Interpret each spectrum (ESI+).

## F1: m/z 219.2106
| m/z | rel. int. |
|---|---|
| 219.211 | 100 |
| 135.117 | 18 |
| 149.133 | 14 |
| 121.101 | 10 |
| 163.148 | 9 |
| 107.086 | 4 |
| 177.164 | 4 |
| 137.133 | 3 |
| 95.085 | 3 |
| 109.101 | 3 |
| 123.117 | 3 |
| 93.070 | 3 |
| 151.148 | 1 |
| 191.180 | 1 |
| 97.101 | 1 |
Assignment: The ion is C16H27+. Observed at 1188 s.
Assigned peaks: 93.070: C7H9+; 95.085: C7H11+; 107.086: C8H11+; 109.101: C8H13+; 121.101: C9H13+; 123.117: C9H15+; 135.117: C10H15+; 137.133: C10H17+; 149.133: C11H17+; 151.148: C11H19+; 163.148: C12H19+; 177.164: C13H21+; 191.180: C14H23+; 219.211: precursor

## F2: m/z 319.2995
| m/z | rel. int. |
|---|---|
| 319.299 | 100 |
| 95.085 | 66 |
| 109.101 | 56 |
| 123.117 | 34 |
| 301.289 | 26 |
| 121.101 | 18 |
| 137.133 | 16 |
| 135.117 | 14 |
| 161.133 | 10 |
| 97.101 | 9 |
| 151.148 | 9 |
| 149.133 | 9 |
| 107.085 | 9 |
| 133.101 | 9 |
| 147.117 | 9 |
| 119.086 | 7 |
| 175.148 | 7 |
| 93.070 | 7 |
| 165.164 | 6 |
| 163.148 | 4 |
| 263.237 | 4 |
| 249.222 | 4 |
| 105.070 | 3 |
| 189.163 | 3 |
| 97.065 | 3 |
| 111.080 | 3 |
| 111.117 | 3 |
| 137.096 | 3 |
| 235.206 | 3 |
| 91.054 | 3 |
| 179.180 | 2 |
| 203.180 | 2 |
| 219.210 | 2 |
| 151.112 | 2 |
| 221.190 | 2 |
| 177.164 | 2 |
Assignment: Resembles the [M+H-H2O]+ spectrum of FA 18:2 (m/z 263.2369); the precursor differs by +C4H8. (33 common, 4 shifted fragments) Ion formula C22H39O+. Reads as C4H8 more (longer chain). Observed at 1247 s.
Assigned peaks: 91.054: C7H7+; 93.070: C7H9+; 95.085: C7H11+; 97.065: C6H9O+; 97.101: C7H13+; 105.070: C8H9+; 107.085: C8H11+; 109.101: C8H13+; 111.080: C7H11O+; 111.117: C8H15+; 119.086: C9H11+; 121.101: C9H13+; 123.117: C9H15+; 133.101: C10H13+; 135.117: C10H15+; 137.096: C9H13O+; 137.133: C10H17+; 147.117: C11H15+; 149.133: C11H17+; 151.112: C10H15O+; 151.148: C11H19+; 161.133: C12H17+; 163.148: C12H19+; 165.164: C12H21+; 175.148: C13H19+; 177.164: C13H21+; 179.180: C13H23+; 189.163: C14H21+; 203.180: C15H23+; 219.210: C16H27+; 263.237: C18H31O+; 301.289: C22H37+; 319.299: precursor

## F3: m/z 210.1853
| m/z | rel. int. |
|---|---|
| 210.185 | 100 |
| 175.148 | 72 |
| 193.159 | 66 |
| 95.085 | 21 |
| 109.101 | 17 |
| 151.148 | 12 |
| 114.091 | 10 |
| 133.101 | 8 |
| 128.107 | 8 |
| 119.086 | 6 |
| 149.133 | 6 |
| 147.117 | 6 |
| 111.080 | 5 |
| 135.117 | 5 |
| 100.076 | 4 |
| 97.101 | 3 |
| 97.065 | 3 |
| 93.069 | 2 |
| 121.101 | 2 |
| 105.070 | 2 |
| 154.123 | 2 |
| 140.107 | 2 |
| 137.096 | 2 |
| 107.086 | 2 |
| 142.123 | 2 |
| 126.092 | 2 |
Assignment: The ion is C13H24NO+. Observed at 1294 s.
Assigned peaks: 95.085: C7H11+; 97.065: C6H9O+; 97.101: C7H13+; 100.076: C5H10NO+; 109.101: C8H13+; 111.080: C7H11O+; 114.091: C6H12NO+; 128.107: C7H14NO+; 133.101: C10H13+; 135.117: C10H15+; 147.117: C11H15+; 149.133: C11H17+; 151.148: C11H19+; 175.148: C13H19+; 193.159: C13H21O+; 210.185: precursor

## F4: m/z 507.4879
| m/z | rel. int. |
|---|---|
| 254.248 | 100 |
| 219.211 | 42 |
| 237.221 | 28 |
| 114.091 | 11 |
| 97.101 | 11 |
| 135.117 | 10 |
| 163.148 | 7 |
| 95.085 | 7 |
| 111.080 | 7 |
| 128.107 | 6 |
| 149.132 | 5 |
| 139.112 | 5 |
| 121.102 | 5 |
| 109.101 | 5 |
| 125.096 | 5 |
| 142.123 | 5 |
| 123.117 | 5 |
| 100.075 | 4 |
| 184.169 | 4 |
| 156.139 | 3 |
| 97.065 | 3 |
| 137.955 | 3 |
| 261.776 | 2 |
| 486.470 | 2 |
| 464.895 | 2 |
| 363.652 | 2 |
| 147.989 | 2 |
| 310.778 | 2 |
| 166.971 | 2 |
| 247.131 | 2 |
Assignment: The ion is C32H63N2O2+. Observed at 1187 s.
Assigned peaks: 95.085: C7H11+; 97.101: C7H13+; 100.075: C5H10NO+; 109.101: C8H13+; 111.080: C7H11O+; 114.091: C6H12NO+; 121.102: C9H13+; 123.117: C9H15+; 125.096: C8H13O+; 128.107: C7H14NO+; 135.117: C10H15+; 139.112: C9H15O+; 142.123: C8H16NO+; 149.132: C11H17+; 163.148: C12H19+; 184.169: C11H22NO+; 219.211: C16H27+; 237.221: C16H29O+; 254.248: C16H32NO+

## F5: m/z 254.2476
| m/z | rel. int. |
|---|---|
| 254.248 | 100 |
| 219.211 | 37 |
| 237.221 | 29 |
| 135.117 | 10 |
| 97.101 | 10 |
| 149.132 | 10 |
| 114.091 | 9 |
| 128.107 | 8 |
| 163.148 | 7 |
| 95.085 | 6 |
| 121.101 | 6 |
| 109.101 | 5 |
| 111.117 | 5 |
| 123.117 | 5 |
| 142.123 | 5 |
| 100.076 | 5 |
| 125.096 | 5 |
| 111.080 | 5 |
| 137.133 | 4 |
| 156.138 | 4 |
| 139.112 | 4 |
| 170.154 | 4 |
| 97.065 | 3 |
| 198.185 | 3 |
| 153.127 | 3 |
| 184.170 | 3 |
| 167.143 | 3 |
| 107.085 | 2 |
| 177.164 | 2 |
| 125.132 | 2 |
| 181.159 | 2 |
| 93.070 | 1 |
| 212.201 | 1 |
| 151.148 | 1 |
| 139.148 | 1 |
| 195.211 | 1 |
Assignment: Likely formula C16H31NO ([M+H]+, ion C16H32NO+). Likely class: Fatty Acyls. Observed at 1250 s.
Assigned peaks: 95.085: C7H11+; 97.065: C6H9O+; 97.101: C7H13+; 100.076: C5H10NO+; 107.085: C8H11+; 109.101: C8H13+; 111.080: C7H11O+; 111.117: C8H15+; 114.091: C6H12NO+; 121.101: C9H13+; 123.117: C9H15+; 125.096: C8H13O+; 125.132: C9H17+; 128.107: C7H14NO+; 135.117: C10H15+; 137.133: C10H17+; 139.112: C9H15O+; 142.123: C8H16NO+; 153.127: C10H17O+; 156.138: C9H18NO+; 167.143: C11H19O+; 170.154: C10H20NO+; 177.164: C13H21+; 181.159: C12H21O+; 184.170: C11H22NO+; 198.185: C12H24NO+; 219.211: C16H27+; 237.221: C16H29O+; 254.248: precursor

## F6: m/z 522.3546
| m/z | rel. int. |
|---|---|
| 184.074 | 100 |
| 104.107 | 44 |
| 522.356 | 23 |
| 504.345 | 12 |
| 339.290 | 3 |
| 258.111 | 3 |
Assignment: Lipid: LPC 18:1 (C26H52NO7P, [M+H]+). Double-bond position and branching are not determined. Observed at 1192 s.
Assigned peaks: 104.107: C5H14NO+; 184.074: C5H15NO4P+; 504.345: C26H51NO6P+; 522.356: precursor

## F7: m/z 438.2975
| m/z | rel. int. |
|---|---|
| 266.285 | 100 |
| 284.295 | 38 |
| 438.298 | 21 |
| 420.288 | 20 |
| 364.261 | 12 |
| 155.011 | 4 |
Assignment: Lipid LPE O-16:1 (C21H44NO6P, [M+H]+), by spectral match. Belongs to ether lysophosphatidylethanolamine. Observed at 1296 s.
Assigned peaks: 155.011: C3H8O5P+; 266.285: C18H36N+; 284.295: C18H38NO+; 364.261: C18H39NO4P+; 420.288: C21H43NO5P+; 438.298: precursor

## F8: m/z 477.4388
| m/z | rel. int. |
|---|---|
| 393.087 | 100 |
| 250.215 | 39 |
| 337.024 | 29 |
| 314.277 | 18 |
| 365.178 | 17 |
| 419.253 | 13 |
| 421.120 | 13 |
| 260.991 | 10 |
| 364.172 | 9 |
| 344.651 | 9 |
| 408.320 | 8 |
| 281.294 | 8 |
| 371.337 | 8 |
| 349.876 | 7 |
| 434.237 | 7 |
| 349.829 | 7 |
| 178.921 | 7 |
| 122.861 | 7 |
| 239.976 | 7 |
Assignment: Unknown. Observed at 1111 s.

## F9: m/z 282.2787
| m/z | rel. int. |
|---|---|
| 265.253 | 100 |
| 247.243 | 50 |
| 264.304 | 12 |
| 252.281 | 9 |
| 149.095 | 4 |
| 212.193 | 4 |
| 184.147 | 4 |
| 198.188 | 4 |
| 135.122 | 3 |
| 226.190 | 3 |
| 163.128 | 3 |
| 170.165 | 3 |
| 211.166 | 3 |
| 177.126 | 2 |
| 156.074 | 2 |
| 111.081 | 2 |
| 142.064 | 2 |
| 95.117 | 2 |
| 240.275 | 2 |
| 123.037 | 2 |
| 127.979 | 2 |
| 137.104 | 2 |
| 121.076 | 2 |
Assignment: The ion is C18H36NO+. Observed at 1166 s.
Assigned peaks: 247.243: C18H31+; 265.253: C18H33O+

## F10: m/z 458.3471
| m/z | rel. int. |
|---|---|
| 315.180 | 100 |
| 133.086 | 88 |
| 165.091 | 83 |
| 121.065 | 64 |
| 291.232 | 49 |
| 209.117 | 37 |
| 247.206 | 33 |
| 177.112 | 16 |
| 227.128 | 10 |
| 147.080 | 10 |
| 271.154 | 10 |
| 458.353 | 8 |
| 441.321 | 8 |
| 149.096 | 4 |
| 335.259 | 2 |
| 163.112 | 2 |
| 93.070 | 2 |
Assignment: Likely formula C25H44O6 ([M+NH4]+, ion C25H48NO6+). Likely class: Benzene and substituted derivatives. Observed at 1022 s.
Candidates for C25H44O6 [M+NH4]+, with the chance of each: 0.43 CCCCCCC(C)(C)c1ccc(OCCOCCOCCOCCOCCO)cc1; 0.11 CCCCCCCCCc1ccc(OCCOCCOCCOCCOCCO)cc1; 0.04 CCCCCC(C)(CC)c1ccc(OCCOCCOCCOCCOCCO)cc1; 0.04 CCC(C)CCC(CC)c1ccc(OCCOCCOCCOCCOCCO)cc1; 0.38 other
Assigned peaks: 121.065: C8H9O+; 147.080: C10H11O+; 165.091: C10H13O2+; 209.117: C12H17O3+; 227.128: C12H19O4+; 247.206: C17H27O+; 271.154: C14H23O5+; 315.180: C16H27O6+; 441.321: C25H45O6+

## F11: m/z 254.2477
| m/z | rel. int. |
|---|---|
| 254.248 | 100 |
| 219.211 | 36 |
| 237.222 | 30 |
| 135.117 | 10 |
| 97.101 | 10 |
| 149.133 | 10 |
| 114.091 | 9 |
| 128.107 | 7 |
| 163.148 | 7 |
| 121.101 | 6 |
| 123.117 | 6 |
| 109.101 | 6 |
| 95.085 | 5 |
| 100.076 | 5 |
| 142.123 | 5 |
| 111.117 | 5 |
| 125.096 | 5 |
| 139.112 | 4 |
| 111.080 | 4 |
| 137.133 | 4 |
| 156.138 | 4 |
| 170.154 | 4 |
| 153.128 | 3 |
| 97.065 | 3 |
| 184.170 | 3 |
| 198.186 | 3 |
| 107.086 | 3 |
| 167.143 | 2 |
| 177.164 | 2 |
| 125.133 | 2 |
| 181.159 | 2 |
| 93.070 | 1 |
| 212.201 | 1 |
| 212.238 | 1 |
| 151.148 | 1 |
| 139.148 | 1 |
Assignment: Likely formula C16H31NO ([M+H]+, ion C16H32NO+). Observed at 1182 s.
Assigned peaks: 95.085: C7H11+; 97.065: C6H9O+; 97.101: C7H13+; 100.076: C5H10NO+; 107.086: C8H11+; 109.101: C8H13+; 111.080: C7H11O+; 111.117: C8H15+; 114.091: C6H12NO+; 121.101: C9H13+; 123.117: C9H15+; 125.096: C8H13O+; 125.133: C9H17+; 128.107: C7H14NO+; 135.117: C10H15+; 137.133: C10H17+; 139.112: C9H15O+; 142.123: C8H16NO+; 153.128: C10H17O+; 156.138: C9H18NO+; 167.143: C11H19O+; 170.154: C10H20NO+; 177.164: C13H21+; 181.159: C12H21O+; 184.170: C11H22NO+; 198.186: C12H24NO+; 219.211: C16H27+; 237.222: C16H29O+; 254.248: precursor

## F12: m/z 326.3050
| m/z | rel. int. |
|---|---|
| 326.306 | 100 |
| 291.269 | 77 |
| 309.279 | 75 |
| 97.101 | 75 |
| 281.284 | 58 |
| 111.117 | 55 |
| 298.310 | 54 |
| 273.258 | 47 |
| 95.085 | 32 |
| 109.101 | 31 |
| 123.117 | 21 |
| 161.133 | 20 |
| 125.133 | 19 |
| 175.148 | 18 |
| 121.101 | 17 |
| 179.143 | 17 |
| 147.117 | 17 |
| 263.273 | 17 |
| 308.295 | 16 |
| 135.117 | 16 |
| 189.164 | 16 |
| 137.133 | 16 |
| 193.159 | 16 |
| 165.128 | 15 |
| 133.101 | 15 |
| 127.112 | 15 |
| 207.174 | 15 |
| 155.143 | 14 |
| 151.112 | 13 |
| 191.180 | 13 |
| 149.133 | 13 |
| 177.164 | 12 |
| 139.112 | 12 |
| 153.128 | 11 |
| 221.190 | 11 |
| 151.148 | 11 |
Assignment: The ion is C20H40NO2+. Observed at 1176 s.
Assigned peaks: 95.085: C7H11+; 97.101: C7H13+; 109.101: C8H13+; 111.117: C8H15+; 121.101: C9H13+; 123.117: C9H15+; 125.133: C9H17+; 127.112: C8H15O+; 133.101: C10H13+; 135.117: C10H15+; 137.133: C10H17+; 139.112: C9H15O+; 147.117: C11H15+; 149.133: C11H17+; 151.112: C10H15O+; 151.148: C11H19+; 153.128: C10H17O+; 155.143: C10H19O+; 161.133: C12H17+; 165.128: C11H17O+; 175.148: C13H19+; 177.164: C13H21+; 179.143: C12H19O+; 263.273: C19H35+; 273.258: C20H33+; 281.284: C19H37O+; 291.269: C20H35O+; 298.310: C19H40NO+; 308.295: C20H38NO+; 309.279: C20H37O2+; 326.306: precursor

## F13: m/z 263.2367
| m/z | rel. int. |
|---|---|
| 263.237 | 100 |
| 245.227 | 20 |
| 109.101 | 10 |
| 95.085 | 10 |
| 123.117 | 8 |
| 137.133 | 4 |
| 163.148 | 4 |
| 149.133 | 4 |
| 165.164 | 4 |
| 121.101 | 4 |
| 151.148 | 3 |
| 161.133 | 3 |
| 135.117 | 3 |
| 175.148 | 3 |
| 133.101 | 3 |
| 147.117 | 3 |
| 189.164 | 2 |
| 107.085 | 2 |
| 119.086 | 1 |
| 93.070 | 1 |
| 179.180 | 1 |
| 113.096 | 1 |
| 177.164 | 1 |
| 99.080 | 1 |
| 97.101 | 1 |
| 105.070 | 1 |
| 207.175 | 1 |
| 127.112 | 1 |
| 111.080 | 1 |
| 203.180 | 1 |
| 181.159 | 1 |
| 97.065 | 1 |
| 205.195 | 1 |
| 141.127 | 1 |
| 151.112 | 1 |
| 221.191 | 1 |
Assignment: The ion is C18H31O+. Observed at 1278 s.
Assigned peaks: 93.070: C7H9+; 95.085: C7H11+; 97.101: C7H13+; 99.080: C6H11O+; 105.070: C8H9+; 107.085: C8H11+; 109.101: C8H13+; 113.096: C7H13O+; 119.086: C9H11+; 121.101: C9H13+; 123.117: C9H15+; 127.112: C8H15O+; 133.101: C10H13+; 135.117: C10H15+; 137.133: C10H17+; 147.117: C11H15+; 149.133: C11H17+; 151.148: C11H19+; 161.133: C12H17+; 163.148: C12H19+; 165.164: C12H21+; 175.148: C13H19+; 177.164: C13H21+; 179.180: C13H23+; 189.164: C14H21+; 207.175: C14H23O+; 245.227: C18H29+; 263.237: precursor

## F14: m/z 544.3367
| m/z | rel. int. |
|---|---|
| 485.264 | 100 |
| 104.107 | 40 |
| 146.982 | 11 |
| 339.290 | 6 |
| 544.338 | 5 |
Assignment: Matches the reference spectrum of LPC 18:1: C26H52NO7P, ion [M+Na]+. Observed at 1198 s.
Assigned peaks: 104.107: C5H14NO+; 146.982: C2H5NaO4P+; 339.290: C21H39O3+; 485.264: C23H43NaO7P+; 544.338: precursor

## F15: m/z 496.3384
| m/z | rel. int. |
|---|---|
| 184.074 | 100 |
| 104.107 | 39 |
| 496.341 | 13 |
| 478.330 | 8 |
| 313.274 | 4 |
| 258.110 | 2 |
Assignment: lysophosphatidylcholine; LPC 16:0; C24H50NO7P; [M+H]+. The spectrum gives chain length, not branching or attachment site. Observed at 1125 s.
Assigned peaks: 104.107: C5H14NO+; 184.074: C5H15NO4P+; 478.330: C24H49NO6P+; 496.341: precursor

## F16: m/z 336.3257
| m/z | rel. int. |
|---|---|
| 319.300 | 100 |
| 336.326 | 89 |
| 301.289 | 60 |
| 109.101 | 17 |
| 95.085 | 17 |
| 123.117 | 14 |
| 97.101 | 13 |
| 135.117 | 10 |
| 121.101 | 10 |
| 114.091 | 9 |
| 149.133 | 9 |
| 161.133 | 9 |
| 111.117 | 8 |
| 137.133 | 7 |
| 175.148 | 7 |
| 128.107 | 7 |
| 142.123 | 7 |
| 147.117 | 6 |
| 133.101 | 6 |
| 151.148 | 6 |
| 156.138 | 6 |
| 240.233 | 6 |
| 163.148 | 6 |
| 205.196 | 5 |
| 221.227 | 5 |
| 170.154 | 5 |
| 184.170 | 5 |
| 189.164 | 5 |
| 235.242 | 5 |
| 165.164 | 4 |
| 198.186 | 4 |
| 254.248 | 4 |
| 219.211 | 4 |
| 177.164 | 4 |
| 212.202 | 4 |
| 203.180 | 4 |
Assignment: The ion is C22H42NO+. Observed at 1174 s.
Assigned peaks: 95.085: C7H11+; 97.101: C7H13+; 109.101: C8H13+; 111.117: C8H15+; 114.091: C6H12NO+; 121.101: C9H13+; 123.117: C9H15+; 128.107: C7H14NO+; 133.101: C10H13+; 135.117: C10H15+; 137.133: C10H17+; 142.123: C8H16NO+; 147.117: C11H15+; 149.133: C11H17+; 151.148: C11H19+; 156.138: C9H18NO+; 161.133: C12H17+; 163.148: C12H19+; 165.164: C12H21+; 170.154: C10H20NO+; 175.148: C13H19+; 177.164: C13H21+; 184.170: C11H22NO+; 198.186: C12H24NO+; 205.196: C15H25+; 212.202: C13H26NO+; 219.211: C16H27+; 221.227: C16H29+; 235.242: C17H31+; 240.233: C15H30NO+; 254.248: C16H32NO+; 301.289: C22H37+; 319.300: C22H39O+; 336.326: precursor

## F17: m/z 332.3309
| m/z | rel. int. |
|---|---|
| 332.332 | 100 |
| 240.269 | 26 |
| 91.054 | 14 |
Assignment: Benzyl-dimethyl-tetradecylammonium, CCCCCCCCCCCCCC[N+](C)(C)Cc1ccccc1 or a close isomer (C23H42N, [M]+). Likely class: Benzene and substituted derivatives. Observed at 1142 s.
Candidates for C23H42N [M]+, with the chance of each: 0.97 Benzyl-dimethyl-tetradecylammonium, CCCCCCCCCCCCCC[N+](C)(C)Cc1ccccc1; 0.03 other
Assigned peaks: 91.054: C7H7+; 240.269: C16H34N+; 332.332: precursor

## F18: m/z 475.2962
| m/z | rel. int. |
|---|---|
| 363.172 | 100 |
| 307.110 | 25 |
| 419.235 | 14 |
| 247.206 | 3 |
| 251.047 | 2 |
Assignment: Likely formula C28H43O4P ([M+H]+, ion C28H44O4P+). Likely class: Organic phosphoric acids and derivatives. Observed at 1119 s.
Candidates for C28H43O4P [M+H]+, with the chance of each: 0.35 bis(2,4-ditert-butylphenyl) hydrogen phosphate, CC(C)(C)c1ccc(OP(=O)(O)Oc2ccc(C(C)(C)C)cc2C(C)(C)C)c(C(C)(C)C)c1; 0.65 other
Assigned peaks: 307.110: C16H20O4P+; 363.172: C20H28O4P+; 419.235: C24H36O4P+

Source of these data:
Source: Homo sapiens
MS platform: LTQ Orbitrap Velos
Method: lipidomics, positive mode
Treatment: icMERS-CoV infection
Time: 12 hours
Material: Calu-3 2B4 cells
Title: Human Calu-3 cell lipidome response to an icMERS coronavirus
